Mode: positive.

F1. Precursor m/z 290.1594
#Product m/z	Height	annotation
83.049	17	C5H7O+
85.028	100	C4H5O2+
101.060	42	C5H9O2+ (loss of C8H15NO4)
103.039	6	C4H7O3+ (loss of C9H17NO3)
109.028	16	C6H5O2+ (loss of C7H19NO4)
111.043	82	C6H7O2+ (loss of C7H17NO4)
112.048	15
127.039	10	C6H7O3+ (loss of C7H17NO3)
129.054	35	C6H9O3+ (loss of C7H15NO3)
144.102	29	C7H14NO2+ (loss of C6H10O4)
213.074	32	C10H13O5+ (loss of C3H11NO)
214.079	6
231.084	12	C10H15O6+ (loss of C3H9N)
290.160	43	C13H24NO6+ precursor
Annotation: Fragments are those of a acylcarnitine. Mass fits CAR 6:1;O2, C13H23NO6, as [M+H]+. tR 0.5 min.

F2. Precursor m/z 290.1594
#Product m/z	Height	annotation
83.048	9	C5H7O+
84.081	6	C5H10N+
85.028	100	C4H5O2+
101.059	27	C5H9O2+ (loss of C8H15NO4)
109.027	19	C6H5O2+ (loss of C7H19NO4)
111.044	61	C6H7O2+ (loss of C7H17NO4)
112.048	9
129.054	16	C6H9O3+ (loss of C7H15NO3)
144.102	22	C7H14NO2+ (loss of C6H10O4)
213.074	25	C10H13O5+ (loss of C3H11NO)
229.071	9
231.084	10	C10H15O6+ (loss of C3H9N)
288.146	6
290.158	41	C13H24NO6+ precursor
Annotation: acylcarnitine; CAR 6:1;O2; C13H23NO6; [M+H]+. Only the carbons, unsaturation and extra oxygens of the chain are known. tR 0.5 min.

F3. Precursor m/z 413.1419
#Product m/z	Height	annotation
120.065	5	C4H10NO3+
136.061	100
137.064	6
162.040	73
163.043	5
281.099	30	C10H13N6O4+ (loss of C5H8O4)
282.102	4
Annotation: [M+H]+ of N6-Threonylcarbamoyladenosine (C15H20N6O8); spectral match. CC(O)C(NC(=O)Nc1ncnc2c1ncn2C1OC(CO)C(O)C1O)C(=O)O A positional isomer or stereoisomer could give the same spectrum. tR 2.3 min.

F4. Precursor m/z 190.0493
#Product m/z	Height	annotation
89.038	12	C7H5+ (loss of C3H3NO3)
116.049	43	C8H6N+ (loss of C2H2O3)
117.052	4
144.044	67	C9H6NO+ (loss of CH2O2)
145.047	6
162.054	100	C9H8NO2+ (loss of CO)
163.058	12
Annotation: Kynurenic acid, C10H7NO3, [M+H]+, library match (level 2). SMILES O=C(O)c1cc(O)c2ccccc2n1 Could also be 1-oxo-1,2-dihydroisoquinoline-3-carboxylic acid (O=C(O)c1cc2ccccc2c(=O)[nH]1). tR 1.3 min.

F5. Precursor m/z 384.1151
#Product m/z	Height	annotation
136.062	36	C5H6N5+ protonated adenine
137.060	4
148.061	3
162.077	26	C7H8N5+
163.078	2
188.055	13
192.050	14
206.067	10
234.061	15
252.072	100	C9H10N5O4+ (loss of C5H8O4)
253.076	11
384.112	3	C14H18N5O8+ precursor
Annotation: Level 2: S-N6-succinyladenosine | C14H17N5O8 | [M+H]+ | O=C(O)CC(Nc1ncnc2c1ncn2C1OC(CO)C(O)C1O)C(=O)O No standard was run, so an isomer is possible. tR 0.6 min.

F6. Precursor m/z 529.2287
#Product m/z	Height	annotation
84.044	4
91.054	3
129.065	13	C5H9N2O2+
130.049	100	C5H8NO3+
131.052	7
136.075	13	C8H10NO+
147.076	18	C5H11N2O3+
219.112	3
247.107	5	C13H15N2O3+
248.091	10	C13H14NO4+
265.118	47	C13H17N2O4+
266.121	8
Annotation: Composition C26H33N4O8+; not identified further. Class: Carboxylic acids and derivatives. Confidence 1.00. tR 1.9 min.
Candidates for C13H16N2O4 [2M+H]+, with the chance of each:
- 30% Phenylacetylglutamine, NC(=O)CCC(NC(=O)Cc1ccccc1)C(=O)O
- 70% none of these

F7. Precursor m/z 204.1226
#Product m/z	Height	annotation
70.066	7
84.081	6	C5H10N+ (loss of C4H8O4)
85.028	100	C4H5O2+ (loss of C5H13NO2)
86.032	4
98.059	3
100.076	13
116.069	5
126.094	5
129.078	4
144.101	10	C7H14NO2+ (loss of C2H4O2)
158.128	6
204.124	5	C9H18NO4+ precursor
Annotation: Tentative: Acetylcarnitine (C9H18NO4, [M]+), CC(=O)OC(CC(=O)O)C[N+](C)(C)C, or a close isomer. Shorthand CAR 2:0. Class: Fatty Acyls. tR 0.3 min.

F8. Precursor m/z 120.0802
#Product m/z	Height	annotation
77.039	35	C6H5+ (loss of C2H5N)
81.034	4
91.054	45	C7H7+ (loss of CH3N)
92.058	4
93.057	5
93.069	5	C7H9+ (loss of HCN)
95.050	16
102.045	11
103.054	100	C8H7+ (loss of NH3)
104.056	15
105.044	20
118.063	9
120.080	8	C8H10N+ precursor
Annotation: Composition C8H10N+; not identified further. Confidence 1.00. tR 0.5 min.

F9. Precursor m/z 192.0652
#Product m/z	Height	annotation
91.053	6	C7H7+ (loss of C3H3NO3)
107.049	4
116.048	2
118.064	11	C8H8N+ (loss of C2H2O3)
119.049	13	C8H7O+ (loss of C2H3NO2)
128.050	2
133.051	5
144.045	8	C9H6NO+ (loss of CH4O2)
145.047	3
146.059	100	C9H8NO+ (loss of CH2O2)
147.063	9
162.055	14	C9H8NO2+ (loss of CH2O)
Annotation: Likely formula C10H9NO3 ([M+H]+, ion C10H10NO3+). Class: Indoles and derivatives. Confidence 0.99. tR 1.5 min.

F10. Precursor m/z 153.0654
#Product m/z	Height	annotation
78.034	11	C5H4N+ (loss of C2H5NO2)
80.050	9	C5H6N+ (loss of C2H3NO2)
92.050	20	C6H6N+ (loss of CH3NO2)
108.044	75	C6H6NO+ (loss of CH3NO)
109.048	7
110.034	13
110.060	59	C6H8NO+ (loss of HNCO)
122.023	10	C6H4NO2+ (loss of CH5N)
126.054	21	C6H8NO2+ (loss of HCN)
135.056	7
136.014	7
136.039	33	C7H6NO2+ (loss of NH3)
151.060	5
153.066	100
Annotation: N1-Methyl-2-pyridone-5-carboxamide, Cn1cc(C(N)=O)ccc1=O; C7H8N2O2, [M+H]+. No standard was run. Class: Pyridines and derivatives. Confidence 0.97. tR 0.4 min.
Candidates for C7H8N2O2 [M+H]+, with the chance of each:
- 97% N1-Methyl-2-pyridone-5-carboxamide, Cn1cc(C(N)=O)ccc1=O
- 3% none of these

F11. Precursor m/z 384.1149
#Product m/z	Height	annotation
136.061	15	C5H6N5+ protonated adenine
148.061	3
162.077	22	C7H8N5+
188.056	15
192.051	11
206.067	10	C8H8N5O2+ (loss of C6H10O6)
234.061	16
252.072	100	C9H10N5O4+ (loss of C5H8O4)
253.075	8
384.115	2	C14H18N5O8+ precursor
Annotation: S-N6-succinyladenosine, C14H17N5O8, [M+H]+, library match (level 2). SMILES O=C(O)CC(Nc1ncnc2c1ncn2C1OC(CO)C(O)C1O)C(=O)O. Belongs to Nucleosides, nucleotides, and analogues > Purine nucleosides. tR 0.7 min.

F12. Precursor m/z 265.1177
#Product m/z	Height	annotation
83.063	6
84.043	62	C4H6NO+ (loss of C9H11NO3)
91.054	66	C7H7+ benzyl/tropylium
120.080	18
129.067	16
130.049	100	C5H8NO3+ (loss of C8H9NO)
131.054	5
136.074	25
146.058	5
146.099	5
147.077	11	C5H11N2O3+ (loss of C8H6O)
172.074	10
189.101	5
Annotation: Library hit: Phenylacetylglutamine; C13H16N2O4; [M+H]+; C(C(=O)NC(CCC(N)=O)C(=O)O)c1ccccc1. Class: Carboxylic acids and derivatives. tR 1.8 min.

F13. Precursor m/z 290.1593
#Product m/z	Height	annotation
83.049	9	C5H7O+
85.028	100	C4H5O2+
86.032	4
101.059	41	C5H9O2+ (loss of C8H15NO4)
103.037	4	C4H7O3+ (loss of C9H17NO3)
111.043	38	C6H7O2+ (loss of C7H17NO4)
112.048	6
129.054	41	C6H9O3+ (loss of C7H15NO3)
129.078	4
144.102	16	C7H14NO2+ (loss of C6H10O4)
185.080	5
213.075	36	C10H13O5+ (loss of C3H11NO)
231.085	7	C10H15O6+ (loss of C3H9N)
290.158	36	C13H24NO6+ precursor
Annotation: Lipid CAR 6:1;O2 (C13H23NO6, [M+H]+), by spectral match. Class: acylcarnitine. tR 0.6 min.

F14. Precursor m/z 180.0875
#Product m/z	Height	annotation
82.040	9	C3H4N3+ (loss of C4H6N2O)
110.034	64	C4H4N3O+ (loss of C3H6N2)
121.028	7
122.058	16
135.029	72	C5H3N4O+ (loss of C2H7N)
136.034	10
137.082	16	C6H9N4+ (loss of HNCO)
138.067	21
147.053	15
153.039	17
162.076	16	C7H8N5+ (loss of H2O)
163.061	20	C7H7N4O+ (loss of NH3)
165.065	10
180.087	100	C7H10N5O+ precursor
Annotation: Likely formula C7H9N5O ([M+H]+, ion C7H10N5O+). Class: Imidazopyrimidines. Confidence 1.00. tR 0.7 min.
Candidates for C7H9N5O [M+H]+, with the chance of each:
- 32% CN(C)c1nc2nc[nH]c2c(=O)[nH]1
- 68% none of these

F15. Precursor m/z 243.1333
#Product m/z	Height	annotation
69.069	5	C5H9+ (loss of C6H10N2O4)
83.059	10	C4H7N2+ (loss of C7H12O4)
84.045	30	C4H6NO+ (loss of C7H13NO3)
85.028	22	C4H5O2+ (loss of C7H14N2O2)
91.054	8	C7H7+ (loss of C4H12N2O4)
114.093	8
130.049	100	C5H8NO3+ (loss of C6H11NO)
131.052	7
147.073	14
152.105	6	C9H14NO+ (loss of C2H5NO3)
Annotation: Likely formula C11H18N2O4 ([M+H]+, ion C11H19N2O4+). Class: Carboxylic acids and derivatives. Confidence 0.98. tR 1.9 min.
Candidates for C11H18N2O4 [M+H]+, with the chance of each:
- 19% 5-amino-2-(hex-2-enoylamino)-5-oxopentanoic acid, CCCC=CC(=O)NC(CCC(N)=O)C(=O)O (in silico)
- 81% none of these

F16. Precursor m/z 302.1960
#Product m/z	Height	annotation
81.070	11	C6H9+
85.028	100	C4H5O2+
86.097	13	C5H12N+
95.086	28	C7H11+
103.038	9	C4H7O3+ (loss of C11H21NO2)
123.081	15	C8H11O+ (loss of C7H17NO4)
127.050	6
132.102	11	C6H14NO2+ (loss of C9H14O3)
141.089	8
143.118	11
144.101	16	C7H14NO2+ (loss of C8H14O3)
145.059	6
225.112	10	C12H17O4+ (loss of C3H11NO)
302.195	29	C15H28NO5+ precursor
Annotation: Level 3: CAR 8:1;O | C15H27NO5 | [M+H]+. tR 0.9 min.

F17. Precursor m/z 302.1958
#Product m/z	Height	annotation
79.054	9	C6H7+
81.070	100	C6H9+
82.073	5
85.028	46	C4H5O2+
95.085	5	C7H11+
99.080	82	C6H11O+
132.080	16	C9H10N+ (loss of C6H18O5)
144.080	6	C10H10N+ (loss of C5H18O5)
144.102	30	C7H14NO2+ (loss of C8H14O3)
159.091	50
170.060	7
225.111	5	C12H17O4+ (loss of C3H11NO)
243.123	11	C12H19O5+ (loss of C3H9N)
302.195	77	C15H28NO5+ precursor
Annotation: Lipid: CAR 8:1;O (C15H27NO5, [M+H]+). Only the carbons, unsaturation and extra oxygens of the chain are known. tR 2.8 min.

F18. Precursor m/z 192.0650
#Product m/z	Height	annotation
91.054	7	C7H7+ (loss of C3H3NO3)
107.049	2
116.048	6
117.057	5
118.065	14	C8H8N+ (loss of C2H2O3)
119.049	9	C8H7O+ (loss of C2H3NO2)
128.048	4
133.054	3
135.043	3
144.044	7
146.060	100	C9H8NO+ (loss of CH2O2)
147.062	15
162.053	6
Annotation: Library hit: 5-hydroxyindole-3-acetic acid; C10H9NO3; [M+H]+; O=C(O)Cc1c[nH]c2ccc(O)cc12. (Organoheterocyclic compounds > Indoles and derivatives). tR 1.5 min.

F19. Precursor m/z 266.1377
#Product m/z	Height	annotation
85.029	100	C4H5O2+ (loss of C10H15NO2)
86.032	5
105.033	25	C7H5O+ (loss of C7H15NO3)
123.044	5	C7H7O2+ (loss of C7H13NO2)
130.050	3
131.068	3
133.050	3
144.101	8	C7H14NO2+ (loss of C7H6O2)
158.080	6	C7H12NO3+ (loss of C7H8O)
163.005	5
165.989	2
176.091	4	C7H14NO4+ (loss of C7H6)
184.007	2
207.064	19	C11H11O4+ (loss of C3H9N)
Annotation: Composition C14H20NO4+; not identified further. Confidence 1.00. tR 2.3 min.
Candidates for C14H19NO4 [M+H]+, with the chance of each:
- 30% Benzoyl-carnitine, C[N+](C)(C)CC(CC(=O)[O-])OC(=O)c1ccccc1
- 70% none of these

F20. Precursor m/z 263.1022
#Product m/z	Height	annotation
85.028	68	C4H5O2+ (loss of C9H10N2O2)
105.032	8	C7H5O+ (loss of C6H10N2O3)
116.071	10	C5H10NO2+ (loss of C8H5NO2)
120.080	57	C8H10N+ (loss of C5H5NO4)
130.066	64	C9H8N+ (loss of C4H7NO4)
131.068	7
132.043	32	C8H6NO+ (loss of C5H9NO3)
144.104	9
157.076	100	C10H9N2+ (loss of C3H6O4)
158.059	76	C10H8NO+ (loss of C3H7NO3)
159.060	11
175.085	76	C10H11N2O+ (loss of C3H4O3)
207.064	8	C11H11O4+ (loss of C2H4N2)
221.091	11	C11H13N2O3+ (loss of C2H2O)
Annotation: Likely formula C13H14N2O4 ([M+H]+, ion C13H15N2O4+). Confidence 0.99. tR 2.3 min.
Candidates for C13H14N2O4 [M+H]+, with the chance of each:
- 30% 2-acetamido-3-(2-oxo-1,3-dihydroindol-3-yl)propanoic acid, CC(=O)NC(CC1C(=O)Nc2ccccc21)C(=O)O
- 18% CC(=O)N1C(C(=O)O)CC2(O)c3ccccc3NC12
- 52% none of these

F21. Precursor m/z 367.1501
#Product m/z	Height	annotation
130.065	24	C9H8N+
144.080	60	C10H10N+
156.080	93	C11H10N+
160.075	33	C10H10NO+
168.080	27	C12H10N+ (loss of C5H13NO7)
170.059	56	C11H8NO+ (loss of C6H15NO6)
182.059	39	C12H8NO+ (loss of C5H15NO6)
184.075	74	C12H10NO+ (loss of C5H13NO6)
188.070	37	C11H10NO2+ (loss of C6H13NO5)
202.085	49	C12H12NO2+ (loss of C5H11NO5)
212.071	29
229.097	24	C13H13N2O2+ (loss of C4H10O5)
230.080	100	C13H12NO3+ (loss of C4H11NO4)
332.112	23	C17H18NO6+ (loss of H2O + NH3)
Annotation: C17H22N2O7, [M+H]+: 1-beta-D-Glucopyranosyl-L-tryptophan or an isomer (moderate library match). NC(Cc1cn(C2OC(CO)C(O)C(O)C2O)c2ccccc12)C(=O)O. tR 0.4 min.

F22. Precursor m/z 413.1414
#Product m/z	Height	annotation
120.065	3	C4H10NO3+
136.061	100	C5H6N5+ protonated adenine
137.064	7
162.041	70	C6H4N5O+
163.042	5
281.098	27	C10H13N6O4+ (loss of C5H8O4)
282.100	4
Annotation: Level 2: N6-Threonylcarbamoyladenosine | C15H20N6O8 | [M+H]+ | CC(O)C(NC(=O)Nc1ncnc2c1ncn2C1OC(CO)C(O)C1O)C(=O)O. tR 2.2 min.

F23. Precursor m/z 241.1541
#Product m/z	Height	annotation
70.064	1	C4H8N+ (loss of C8H13NO3)
84.081	5	C5H10N+ (loss of C7H11NO3)
98.096	1	C6H12N+ (loss of C6H9NO3)
100.111	1	C6H14N+ (loss of C6H7NO3)
114.057	1
128.107	5	C7H14NO+ (loss of C5H7NO2)
139.024	1
144.100	1	C7H14NO2+ (loss of C5H7NO)
168.100	2	C9H14NO2+ (loss of C3H7NO)
182.066	1
196.097	12	C10H14NO3+ (loss of C2H7N)
197.100	1
213.159	2	C11H21N2O2+ (loss of CO)
241.154	100	C12H21N2O3+ precursor
Annotation: Composition C12H21N2O3+; not identified further. Confidence 0.95. tR 0.4 min.

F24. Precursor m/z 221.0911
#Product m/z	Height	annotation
91.020	4
91.056	4
100.073	4
103.052	4
130.065	92	C9H8N+ (loss of C2H5NO3)
131.068	9
132.044	68	C8H6NO+ (loss of C3H7NO2)
133.047	11
139.048	4
157.076	22	C10H9N2+ (loss of CH2O2 + H2O)
158.059	100	C10H8NO+ (loss of CH5NO2)
159.063	5
160.097	4
175.085	19	C10H11N2O+ (loss of CH2O2)
Annotation: Likely formula C11H12N2O3 ([M+H]+, ion C11H13N2O3+). Class: Indoles and derivatives. Confidence 0.98. tR 0.6 min.
Candidates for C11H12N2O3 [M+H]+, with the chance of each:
- 39% Oxindolylalanine, NC(CC1C(=O)Nc2ccccc21)C(=O)O
- 5% 2-amino-3-(3-hydroxyindol-3-yl)propanoic acid, NC(CC1(O)C=Nc2ccccc21)C(=O)O
- 4% 2-(3-amino-2-oxo-3,4-dihydro-1H-quinolin-4-yl)acetic acid, NC1C(=O)Nc2ccccc2C1CC(=O)O
- 3% NC1CC2(O)C(O)c3ccccc3N2C1=O (in silico)
- 49% none of these

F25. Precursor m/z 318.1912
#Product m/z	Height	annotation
83.086	19	C6H11+
85.029	76	C4H5O2+
111.080	16	C7H11O+
121.065	6	C8H9O+ (loss of C7H19NO5)
129.090	6	C7H13O2+ (loss of C8H15NO4)
139.075	53	C8H11O2+ (loss of C7H17NO4)
144.101	24	C7H14NO2+ (loss of C8H14O4)
157.086	100	C8H13O3+ (loss of C7H15NO3)
158.090	6
175.097	13	C8H15O4+ (loss of C7H13NO2)
241.107	17	C12H17O5+ (loss of C3H11NO)
242.107	6
259.117	11	C12H19O6+ (loss of C3H9N)
318.191	76	C15H28NO6+ precursor
Annotation: Fragments are those of a acylcarnitine. Mass fits CAR 8:1;O2, C15H27NO6, as [M+H]+. tR 2.6 min.

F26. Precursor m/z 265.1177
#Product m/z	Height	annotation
83.060	3	C4H7N2+ (loss of C9H10O4)
84.044	46	C4H6NO+ (loss of C9H11NO3)
91.054	45	C7H7+ benzyl/tropylium
92.058	3
102.054	3	C4H8NO2+ (loss of C9H9NO2)
129.065	5	C5H9N2O2+ (loss of C8H8O2)
130.049	100	C5H8NO3+ (loss of C8H9NO)
131.053	6
136.075	13	C8H10NO+ (loss of C5H7NO3)
147.076	6	C5H11N2O3+ (loss of C8H6O)
Annotation: [M+H]+, C13H16N2O4, NC(=O)CCC(NC(=O)Cc1ccccc1)C(=O)O, Phenylacetylglutamine [level 2]. tR 1.9 min.

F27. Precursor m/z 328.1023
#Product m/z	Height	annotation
85.029	8	C4H5O2+
95.013	2	C5H3O2+
100.075	2
110.060	21	C6H8NO+
113.021	3	C5H5O3+
134.060	8
141.018	7	C6H5O4+ (loss of C8H13NO4)
148.076	5
152.070	100	C8H10NO2+ (loss of C6H8O6)
153.072	13
159.029	2	C6H7O5+ (loss of C8H11NO3)
166.086	6
199.059	2
200.072	2
Annotation: Level 3: C14H17NO8 | [M+H]+ | Acetaminophen glucuronide or isomer | c1(OC2OC(C(=O)O)C(O)C(O)C2O)ccc(NC(C)=O)cc1. Compound class: Organic oxygen compounds > Organooxygen compounds. tR 2.5 min.

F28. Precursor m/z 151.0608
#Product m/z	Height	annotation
67.029	4
82.041	13
94.040	18	C4H4N3+ (loss of C2H3NO)
108.041	3
110.034	100	C4H4N3O+ (loss of C2H3N)
110.059	3
111.036	4
120.046	3
133.048	3
135.029	29	C5H3N4O+ (loss of CH4)
151.060	96	C6H7N4O+ precursor
Annotation: Composition C6H7N4O+; not identified further. Class: Imidazopyrimidines. Confidence 1.00. tR 0.5 min.

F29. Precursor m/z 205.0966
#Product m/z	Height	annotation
115.054	18	C9H7+ (loss of C2H6N2O2)
117.058	12
118.065	100	C8H8N+ (loss of C3H5NO2)
119.068	8
130.064	16	C9H8N+ indolylmethyl (quinolinium)
132.080	27	C9H10N+ (loss of C2H3NO2)
142.064	22	C10H8N+ (loss of CH5NO2)
143.072	37
144.080	38	C10H10N+ (loss of CH3NO2)
146.059	92	C9H8NO+ (loss of C2H5NO)
147.063	7
159.091	16	C10H11N2+ tryptophan immonium
170.059	18	C11H8NO+ (loss of H2O + NH3)
188.070	12	C11H10NO2+ (loss of NH3)
Annotation: [M+H]+, C11H12N2O2, NC(Cc1c[nH]c2ccccc12)C(=O)O, Tryptophan [level 2]. Compound class: Organoheterocyclic compounds > Indoles and derivatives. tR 0.9 min.

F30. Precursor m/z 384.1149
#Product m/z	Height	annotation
136.061	33
137.063	3
148.061	2
162.076	21
188.055	12
192.051	13
206.066	10
234.062	15
252.072	100	C9H10N5O4+ (loss of C5H8O4)
253.074	9
254.078	2
384.117	3	C14H18N5O8+ precursor
Annotation: Level 2: S-N6-succinyladenosine | C14H17N5O8 | [M+H]+ | O=C(O)CC(Nc1ncnc2c1ncn2C1OC(CO)C(O)C1O)C(=O)O. Class: Purine nucleosides. tR 0.6 min.

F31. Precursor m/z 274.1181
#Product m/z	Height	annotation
91.054	16	C7H7+ (loss of C7H9N3O3)
93.045	8	C5H5N2+ (loss of C9H11NO3)
110.070	100	C5H8N3+ (loss of C9H8O3)
111.073	7
113.061	5	C6H9O2+ (loss of C8H7N3O)
123.011	4
130.046	5
146.059	6	C9H8NO+ (loss of C5H8N2O2)
156.076	42	C6H10N3O2+ (loss of C8H6O)
157.081	4
228.109	4
Annotation: Likely formula C14H15N3O3 ([M+H]+, ion C14H16N3O3+). Class: Carboxylic acids and derivatives. Confidence 0.98. tR 0.8 min.
Candidates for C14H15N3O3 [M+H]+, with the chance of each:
- 50% O=C(Cc1ccccc1)NC(Cc1cnc[nH]1)C(=O)O
- 50% none of these

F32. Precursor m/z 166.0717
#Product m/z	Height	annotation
77.038	5
91.054	12
94.039	5	C4H4N3+ (loss of C2H4N2O)
95.049	22
110.035	11	C4H4N3O+ (loss of C2H4N2)
119.047	8
121.051	9	C5H5N4+ (loss of CH3NO)
123.044	6
124.050	33	C5H6N3O+ (loss of CH2N2)
135.029	5	C5H3N4O+ (loss of CH5N)
141.041	6
149.045	100	C6H5N4O+ (loss of NH3)
150.048	7
166.071	35	C6H8N5O+ precursor
Annotation: Likely formula C6H7N5O ([M+H]+, ion C6H8N5O+). Class: Imidazopyrimidines. Confidence 0.99. tR 0.3 min.
Candidates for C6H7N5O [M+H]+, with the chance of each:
- 35% 7-MeG, Cn1cnc2nc(N)nc(O)c21
- 5% 1-Methylguanine, Cn1c(N)nc2nc[nH]c2c1=O
- 60% none of these

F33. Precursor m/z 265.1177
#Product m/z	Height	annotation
83.060	3	C4H7N2+ (loss of C9H10O4)
84.044	45	C4H6NO+ (loss of C9H11NO3)
85.046	3
91.054	39	C7H7+ benzyl/tropylium
92.057	3
101.070	3	C4H9N2O+ (loss of C9H8O3)
102.055	2	C4H8NO2+ (loss of C9H9NO2)
129.065	6	C5H9N2O2+ (loss of C8H8O2)
130.049	100	C5H8NO3+ (loss of C8H9NO)
131.053	5
136.075	14	C8H10NO+ (loss of C5H7NO3)
137.080	2
147.075	6	C5H11N2O3+ (loss of C8H6O)
Annotation: C13H16N2O4, seen as [M+H]+. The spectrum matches Phenylacetylglutamine, NC(=O)CCC(NC(=O)Cc1ccccc1)C(=O)O (MSI level 2). (Organic acids and derivatives > Carboxylic acids and derivatives). tR 1.9 min.

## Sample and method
Organism or sample type: Homo sapiens
Instrument: maXis
Preparation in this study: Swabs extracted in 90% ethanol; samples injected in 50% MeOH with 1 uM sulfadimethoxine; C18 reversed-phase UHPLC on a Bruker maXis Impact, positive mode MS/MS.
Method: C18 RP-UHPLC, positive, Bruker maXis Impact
Material: urine
Treatment: after probiotic supplement
Clinical group: pregnant
Project: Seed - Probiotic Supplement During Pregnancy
